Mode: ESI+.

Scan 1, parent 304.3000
abundant [> 50 %]	304.2982 [C21H38N+ precursor]
less abundant [10–50 %]	91.0539 [C7H7+] 212.2363 [C14H30N+]
low abundance [≤ 10 %]	80.0492 [C5H6N+] 129.0540 263.1975 175.0592 115.0384 90.9762
Annotation: [M]+ of C21H38N: Benzododecinium, CCCCCCCCCCCC[N+](C)(C)Cc1ccccc1, or an isomer much like it. Likely class: Benzene and substituted derivatives. Estimated probability 0.96. Observed at 10.3 min.
Candidates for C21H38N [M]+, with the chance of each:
Benzododecinium, CCCCCCCCCCCC[N+](C)(C)Cc1ccccc1, p=96%
something else, p=4%

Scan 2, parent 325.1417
abundant [> 50 %]	179.0847 [C14H11+]
less abundant [10–50 %]	207.1160 [C16H15+] 205.0639 [C15H9O+]
low abundance [≤ 10 %]	251.1056 [C17H15O2+] 165.0692 [C13H9+] 223.0746 [C15H11O2+] 178.0769 233.0586
Annotation: C20H21O4+; most likely C20H20O4 as [M+H]+. No structure assigned. Estimated probability 0.96. Observed at 10.3 min.
Candidates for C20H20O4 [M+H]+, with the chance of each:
ethyl 9-(2-ethoxy-2-oxoethyl)fluorene-9-carboxylate, CCOC(=O)CC1(C(=O)OCC)c2ccccc2-c2ccccc21, p=30%
CCOC(=O)C1(C(=O)OCC)Cc2ccccc2-c2ccccc21 (in silico), p=8%
diethyl 2-(9H-fluoren-9-yl)propanedioate, CCOC(=O)C(C(=O)OCC)C1c2ccccc2-c2ccccc21, p=7%
something else, p=55%

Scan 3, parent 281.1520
abundant [> 50 %]	175.0746 [C11H11O2+] 263.1417 [C19H19O+]
less abundant [10–50 %]	281.1520 [C19H21O2+ precursor]
low abundance [≤ 10 %]	235.1111 [C17H15O+] 105.0328 248.1188 235.1463
Annotation: C19H21O2+; most likely C19H20O2 as [M+H]+. No structure assigned. Estimated probability 0.84. Observed at 10.3 min.

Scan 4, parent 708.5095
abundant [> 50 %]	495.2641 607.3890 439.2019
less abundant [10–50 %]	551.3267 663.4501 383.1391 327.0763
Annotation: Unknown. Observed at 10.3 min.

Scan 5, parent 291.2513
abundant [> 50 %]	89.0594
less abundant [10–50 %]	151.0958 [C6H15O4+] 85.1010 [C6H13+] 133.0854
low abundance [≤ 10 %]	95.0852 [C7H11+] 91.0537 107.0700 127.1116 99.1166 157.1000 175.1472 109.1008 83.0854 129.0691
Annotation: C16H35O4+; most likely C16H34O4 as [M+H]+. No structure assigned. Likely class: Organooxygen compounds. Estimated probability 0.98. Observed at 10.3 min.
Candidates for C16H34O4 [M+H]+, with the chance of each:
2-[2-(2-decoxyethoxy)ethoxy]ethanol, CCCCCCCCCCOCCOCCOCCO, p=30%
2-[2-[2-(8-methylnonoxy)ethoxy]ethoxy]ethanol, CC(C)CCCCCCCOCCOCCOCCO, p=16%
2-[2-[2-(7-methylnonoxy)ethoxy]ethoxy]ethanol, CCC(C)CCCCCCOCCOCCOCCO, p=6%
2-[2-[2-(3-methylnonoxy)ethoxy]ethoxy]ethanol, CCCCCCC(C)CCOCCOCCOCCO, p=6%
something else, p=42%

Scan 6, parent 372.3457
abundant [> 50 %]	97.1008 [C7H13+] 83.0853 [C6H11+] 95.0851 [C7H11+] 319.2979 [C22H39O+] 81.0697 [C6H9+] 109.1007 [C8H13+] 111.1163 [C8H15+]
less abundant [10–50 %]	336.3248 [C22H42NO+] 354.3350 [C22H44NO2+] 123.1163 [C9H15+] 121.1007 [C9H13+] 301.2874 [C22H37+] 372.3513 135.1162 [C10H15+]
Annotation: Ion formula C22H46NO3+; adduct and structure open. Estimated probability 1.00. Observed at 10.4 min.

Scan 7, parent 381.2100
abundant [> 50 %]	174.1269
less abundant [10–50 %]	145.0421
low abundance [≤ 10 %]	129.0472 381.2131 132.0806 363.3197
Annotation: No confident match or formula. Observed at 10.4 min.

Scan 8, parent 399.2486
abundant [> 50 %]	199.0719 [C6H16O5P+]
less abundant [10–50 %]	299.1600 [C12H28O6P+ (piece *OP(=O)(OCCOCCCC)OCCOCCCC)] 101.0956 [C6H13O+ (piece *CCOCCCC)] 83.0853 [C6H11+] 98.9837 [H4O4P+] 143.0098 [C2H8O5P+]
low abundance [≤ 10 %]	399.2488 [C18H40O7P+ precursor] 124.9992 [C2H6O4P+] 243.0978 [C8H20O6P+] 225.0875 [C8H18O5P+]
Annotation: [M+H]+, C18H39O7P, O(CCCC)CCOP(=O)(OCCOCCCC)OCCOCCCC, Tri(butoxyethyl)phosphate [level 2]. Belongs to Organic acids and derivatives / Organic phosphoric acids and derivatives. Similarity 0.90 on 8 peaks. Observed at 10.4 min.

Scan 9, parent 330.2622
abundant [> 50 %]	113.0592 [C6H9O2+] 131.0697 [C6H11O3+] 85.0645 [C5H9O+]
less abundant [10–50 %]	95.0852 [C7H11+] 109.1008 [C8H13+] 95.0487 [C6H7O+] 313.2368 [C18H33O4+]
low abundance [≤ 10 %]	81.0697 [C6H9+] 88.0754 83.0855 [C6H11+] 295.2259 [C18H31O3+] 312.3259 123.1167 [C9H15+] 183.1744 [C12H23O+]
Annotation: Ion formula C18H36NO4+; adduct and structure open. Estimated probability 1.00. Observed at 10.4 min.

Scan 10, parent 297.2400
abundant [> 50 %]	279.2304 [C18H31O2+]
less abundant [10–50 %]	121.1006 [C9H13+] 95.0851 [C7H11+] 81.0697 [C6H9+] 261.2200 [C18H29O+] 135.1162 [C10H15+] 109.1005 [C8H13+] 161.1318 [C12H17+] 107.0851 [C8H11+] 97.0644 [C6H9O+] 95.0487 [C6H7O+] 83.0854 [C6H11+] 265.1211 147.1162 [C11H15+]
Annotation: Ion formula C18H33O3+; adduct and structure open. Estimated probability 1.00. Observed at 10.5 min.

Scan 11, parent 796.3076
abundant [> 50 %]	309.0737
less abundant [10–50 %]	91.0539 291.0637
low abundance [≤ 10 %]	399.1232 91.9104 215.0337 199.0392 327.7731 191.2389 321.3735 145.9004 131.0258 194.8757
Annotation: Unknown. Observed at 10.5 min.

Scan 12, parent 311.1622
abundant [> 50 %]	251.1418 [C18H19O+] 279.1364 [C19H19O2+]
less abundant [10–50 %]	222.1030 [C16H14O+•]
low abundance [≤ 10 %]	223.1110 133.0640 270.3139 311.1637 [C20H23O3+ precursor]
Annotation: Ion formula C20H23O3+; adduct and structure open. Estimated probability 0.99. Observed at 10.6 min.

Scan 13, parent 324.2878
abundant [> 50 %]	307.2615 [C20H35O2+] 95.0851 [C7H11+] 81.0697 [C6H9+] 105.0694 [C8H9+] 109.1008 [C8H13+]
less abundant [10–50 %]	123.1162 [C9H15+] 289.2504 [C20H33O+] 127.1113 [C8H15O+] 147.1161 [C11H15+] 83.0853 [C6H11+] 121.1008 [C9H13+] 137.1318 [C10H17+] 93.0696 [C7H9+] 135.1159 [C10H15+]
Annotation: Ion formula C20H38NO2+; adduct and structure open. Estimated probability 1.00. Observed at 10.6 min.

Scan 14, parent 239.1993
abundant [> 50 %]	99.0436 [C5H7O2+] 239.1992 [C15H27O2+ precursor]
less abundant [10–50 %]	139.1112 [C9H15O+] 157.1692 127.0749 [C7H11O2+] 101.0957 [C6H13O+] 85.0282 [C4H5O2+]
low abundance [≤ 10 %]	97.0642 [C6H9O+] 221.1895 [C15H25O+] 167.1423 [C11H19O+] 83.0853 [C6H11+] 95.0851 [C7H11+] 109.1009 81.0696
Annotation: Ion formula C15H27O2+; adduct and structure open. Estimated probability 1.00. Observed at 10.6 min.

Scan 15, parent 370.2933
abundant [> 50 %]	227.1269 [C12H19O4+] 121.0642 [C8H9O+] 165.0904 [C10H13O2+]
less abundant [10–50 %]	89.0593 85.1009 [C6H13+] 133.0853
low abundance [≤ 10 %]	93.0695 [C7H9+] 139.0745 [C8H11O2+] 328.0784 147.0794 209.1161 353.3042 88.0754 95.0851
Annotation: C21H40NO4+; most likely C21H36O4 as [M+NH4]+. No structure assigned. Likely class: Phenol ethers. Estimated probability 0.99. Observed at 10.7 min.
Candidates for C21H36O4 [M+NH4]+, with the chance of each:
CCCCCCC(C)(C)c1ccc(OCCOCCOCCO)cc1, p=29%
something else, p=71%

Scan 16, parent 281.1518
abundant [> 50 %]	281.1521 [C19H21O2+ precursor]
less abundant [10–50 %]	249.1262 [C18H17O+] 222.1031 [C16H14O+•] 250.1343 [C18H18O+•]
low abundance [≤ 10 %]	251.1422 [C18H19O+] 95.0850 [C7H11+] 81.0696 [C6H9+] 263.2358 109.1004 [C8H13+] 123.1161 [C9H15+] 121.1002 149.1317 245.2257 237.0907
Annotation: Ion formula C19H21O2+; adduct and structure open. Estimated probability 0.99. Observed at 10.7 min.

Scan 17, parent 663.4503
abundant [> 50 %]	495.2634 [C30H40O4P+] 439.2009 [C26H32O4P+] 551.3256 [C34H48O4P+]
less abundant [10–50 %]	383.1389 [C22H24O4P+] 607.3879 [C38H56O4P+] 327.0763
low abundance [≤ 10 %]	663.4504 [C42H64O4P+ precursor] 251.0455
Annotation: Neutral formula C42H63O4P ([M+H]+); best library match Tris(2,4-di-tert-butylphenyl)phosphate, SMILES O(c1ccc(C(C)(C)C)cc1C(C)(C)C)P(=O)(Oc1ccc(C(C)(C)C)cc1C(C)(C)C)Oc1ccc(C(C)(C)C)cc1C(C)(C)C. Regioisomers cannot be ruled out by MS2. Belongs to Organic acids and derivatives / Organic phosphoric acids and derivatives. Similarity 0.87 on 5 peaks. Observed at 10.8 min.

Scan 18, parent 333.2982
abundant [> 50 %]	89.0594 85.1010 [C6H13+] 151.0959 [C6H15O4+]
less abundant [10–50 %]	133.0855
low abundance [≤ 10 %]	107.0700 [C4H11O3+] 113.1320 107.0849 99.1165
Annotation: Ion formula C19H41O4+; adduct and structure open. Likely class: Organooxygen compounds. Estimated probability 1.00. Observed at 10.8 min.

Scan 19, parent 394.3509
abundant [> 50 %]	89.0594 195.1218 [C8H19O5+] 377.3247 [C21H45O5+] 133.0853
less abundant [10–50 %]	85.1009 [C6H13+] 177.1112 394.3450
low abundance [≤ 10 %]	151.0957 [C6H15O4+] 107.0697 [C4H11O3+] 113.0957 [C7H13O+] 85.0646 [C5H9O+] 99.1163 111.1163 113.1320
Annotation: C21H48NO5+; most likely C21H44O5 as [M+NH4]+. No structure assigned. Likely class: Organooxygen compounds. Estimated probability 0.99. Observed at 10.8 min.
Candidates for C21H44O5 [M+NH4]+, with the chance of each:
2-[2-[2-(2-tridecoxyethoxy)ethoxy]ethoxy]ethanol, CCCCCCCCCCCCCOCCOCCOCCOCCO, p=39%
2-[2-[2-[2-(11-methyldodecoxy)ethoxy]ethoxy]ethoxy]ethanol, CC(C)CCCCCCCCCCOCCOCCOCCOCCO, p=11%
CCCCCCCCCC(C)CCOCCOCCOCCOCCO (in silico), p=3%
something else, p=47%

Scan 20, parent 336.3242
abundant [> 50 %]	95.0851 [C7H11+] 319.2979 [C22H39O+] 81.0697 [C6H9+] 109.1007 [C8H13+] 83.0853 [C6H11+] 301.2874 [C22H37+]
less abundant [10–50 %]	97.1008 [C7H13+] 336.3250 [C22H42NO+ precursor] 151.0959 123.1162 [C9H15+] 121.1007 [C9H13+] 89.0594 135.1161 [C10H15+] 133.1005 [C10H13+]
Annotation: C22H42NO+; most likely C22H41NO as [M+H]+. No structure assigned. Estimated probability 0.95. Observed at 10.9 min.

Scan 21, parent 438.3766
abundant [> 50 %]	89.0593 133.0853
less abundant [10–50 %]	239.1479 [C10H23O6+] 421.3504 [C23H49O6+] 85.1009 [C6H13+] 177.1110
low abundance [≤ 10 %]	151.0957 [C6H15O4+] 227.1999 [C14H27O2+] 111.1163 [C8H15+] 83.0855 97.1008
Annotation: C23H52NO6+; most likely C23H48O6 as [M+NH4]+. No structure assigned. Likely class: Organooxygen compounds. Estimated probability 0.99. Observed at 10.9 min.
Candidates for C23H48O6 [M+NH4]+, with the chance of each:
2-[2-[2-[2-(2-tridecoxyethoxy)ethoxy]ethoxy]ethoxy]ethanol, CCCCCCCCCCCCCOCCOCCOCCOCCOCCO, p=30%
something else, p=70%

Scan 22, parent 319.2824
abundant [> 50 %]	89.0594
less abundant [10–50 %]	151.0959 [C6H15O4+] 133.0853 85.1009 [C6H13+]
low abundance [≤ 10 %]	107.0698 [C4H11O3+] 95.0851 81.0695
Annotation: C18H38O4, [M+H]+: Triethylene Glycol Monododecyl Ether or an isomer (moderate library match). CCCCCCCCCCCCOCCOCCOCCO The spectrum does not place double bonds or branches. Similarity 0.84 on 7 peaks. Observed at 10.9 min.

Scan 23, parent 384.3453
abundant [> 50 %]	335.2928 [C22H39O2+] 352.3195 [C22H42NO2+] 228.1949 [C13H26NO2+]
less abundant [10–50 %]	95.0851 [C7H11+] 81.0697 [C6H9+] 109.1007 [C8H13+] 123.1162 [C9H15+] 111.1163 [C8H15+] 83.0853 [C6H11+] 317.2821 [C22H37O+] 226.1794 [C13H24NO2+] 97.1008 [C7H13+] 161.1317 [C12H17+]
low abundance [≤ 10 %]	121.1005 [C9H13+]
Annotation: C23H46NO3+; most likely C23H45NO3 as [M+H]+. No structure assigned. Estimated probability 0.75. Observed at 10.9 min.

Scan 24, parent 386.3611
abundant [> 50 %]	336.3244 [C22H42NO+] 319.2979 [C22H39O+] 83.0853 [C6H11+] 368.3506 [C23H46NO2+] 95.0851 [C7H11+] 97.1008 [C7H13+] 81.0697 [C6H9+]
less abundant [10–50 %]	109.1007 [C8H13+] 301.2872 [C22H37+] 111.1164 [C8H15+] 123.1162 [C9H15+] 121.1007 [C9H13+] 135.1161 [C10H15+] 161.1319 [C12H17+]
Annotation: C23H48NO3+; most likely C23H47NO3 as [M+H]+. No structure assigned. Likely class: Fatty Acyls. Estimated probability 0.88. Observed at 10.9 min.

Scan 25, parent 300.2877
abundant [> 50 %]	283.2616 [C18H35O2+] 300.2881 [C18H38NO2+ precursor]
less abundant [10–50 %]	282.2774 [C18H36NO+] 95.0851 [C7H11+] 81.0696 [C6H9+] 85.1010 [C6H13+] 109.1007 [C8H13+] 83.0853 [C6H11+]
low abundance [≤ 10 %]	123.1163 [C9H15+] 97.1008 [C7H13+] 89.0594 149.1321 121.1002 239.2353
Annotation: Ion formula C18H38NO2+; adduct and structure open. Likely class: Organonitrogen compounds. May be an in-source fragment. Estimated probability 1.00. Observed at 11.0 min.

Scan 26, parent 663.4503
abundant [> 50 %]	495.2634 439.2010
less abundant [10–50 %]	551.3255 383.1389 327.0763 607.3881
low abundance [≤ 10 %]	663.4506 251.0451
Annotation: Unassigned. Observed at 11.0 min.

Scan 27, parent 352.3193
abundant [> 50 %]	95.0850 [C7H11+] 335.2925 [C22H39O2+] 81.0696 [C6H9+] 109.1006 [C8H13+]
less abundant [10–50 %]	123.1161 [C9H15+] 352.3194 [C22H42NO2+ precursor] 137.1317 [C10H17+] 83.0852 [C6H11+] 317.2821 [C22H37O+] 97.1007 [C7H13+] 141.1266 [C9H17O+] 161.1317 [C12H17+] 121.1005 [C9H13+] 135.1160 [C10H15+]
Annotation: Ion formula C22H42NO2+; adduct and structure open. Estimated probability 1.00. Observed at 11.0 min.

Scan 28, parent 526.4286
abundant [> 50 %]	89.0593 133.0853
less abundant [10–50 %]	233.1529 [C15H21O2+] 234.1560 85.1007 [C6H13+] 177.1115 509.4049 227.2004 [C14H27O2+] 327.1988 [C14H31O8+]
low abundance [≤ 10 %]	271.2620 [C17H35O2+] 111.1165 183.2104 283.1722 87.0435
Annotation: C27H60NO8+; most likely C27H56O8 as [M+NH4]+. No structure assigned. Likely class: Organooxygen compounds. Estimated probability 0.94. Observed at 11.1 min.
Candidates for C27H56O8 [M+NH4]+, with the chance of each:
CCCCCCCCCCCCCOCCOCCOCCOCCOCCOCCOCCO, p=30%
CC(C)CCCCCCCCCCOCCOCCOCCOCCOCCOCCOCCO, p=16%
something else, p=54%

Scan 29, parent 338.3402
abundant [> 50 %]	338.3403 [C22H44NO+ precursor] 83.0854 [C6H11+] 97.1009 [C7H13+]
less abundant [10–50 %]	95.0852 [C7H11+] 321.3134 [C22H41O+] 81.0698 [C6H9+] 303.3029 [C22H39+] 135.1162 [C10H15+] 121.1007 [C9H13+] 109.1008 [C8H13+] 111.1164 [C8H15+] 149.1320 [C11H17+] 114.0909 [C6H12NO+] 97.0644 [C6H9O+]
Annotation: Ion formula C22H44NO+; adduct and structure open. Likely class: Fatty Acyls. Estimated probability 1.00. Observed at 11.1 min.

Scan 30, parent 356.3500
abundant [> 50 %]	338.3402 [C22H44NO+] 97.1009 [C7H13+]
less abundant [10–50 %]	83.0853 [C6H11+] 95.0851 [C7H11+] 321.3119 81.0697 [C6H9+] 111.1164 [C8H15+] 303.3013 109.1008 [C8H13+] 91.0573 98.1042 121.1005 [C9H13+] 84.0887 286.0092
Annotation: Ion formula C22H46NO2+; adduct and structure open. Likely class: Fatty Acyls. Estimated probability 1.00. Observed at 11.2 min.

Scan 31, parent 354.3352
abundant [> 50 %]	97.1008 [C7H13+] 83.0853 [C6H11+] 95.0851 [C7H11+] 81.0697 [C6H9+] 111.1163 [C8H15+] 354.3354 [C22H44NO2+ precursor]
less abundant [10–50 %]	319.2980 [C22H39O+] 109.1007 [C8H13+] 85.1009 [C6H13+] 125.1320 [C9H17+] 155.1423 [C10H19O+] 301.2871 [C22H37+] 337.3086 [C22H41O2+] 123.1162 [C9H15+]
Annotation: Ion formula C22H44NO2+; adduct and structure open. Estimated probability 0.96. Observed at 11.2 min.

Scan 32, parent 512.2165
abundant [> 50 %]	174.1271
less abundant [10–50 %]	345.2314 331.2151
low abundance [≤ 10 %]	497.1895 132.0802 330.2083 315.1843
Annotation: Not annotated. Observed at 11.3 min.

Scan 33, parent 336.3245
abundant [> 50 %]	95.0852 [C7H11+] 81.0697 [C6H9+] 319.2977 [C22H39O+] 109.1008 [C8H13+] 83.0854 [C6H11+] 301.2872 [C22H37+] 97.1008 [C7H13+]
less abundant [10–50 %]	123.1163 [C9H15+] 121.1006 [C9H13+] 336.3270 [C22H42NO+ precursor] 135.1163 [C10H15+] 93.0694 [C7H9+] 133.1006 [C10H13+] 147.1163 [C11H15+]
Annotation: Ion formula C22H42NO+; adduct and structure open. Estimated probability 0.99. Observed at 11.4 min.

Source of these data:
Source given for the study: environmental samples
MS platform: Q Exactive
Method: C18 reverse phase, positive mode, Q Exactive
Extract: solid phase extraction (PPL), methanol
Setting: Amazon rain-forest soil
Material: soil dissolved organic matter
Project: Soil DOM
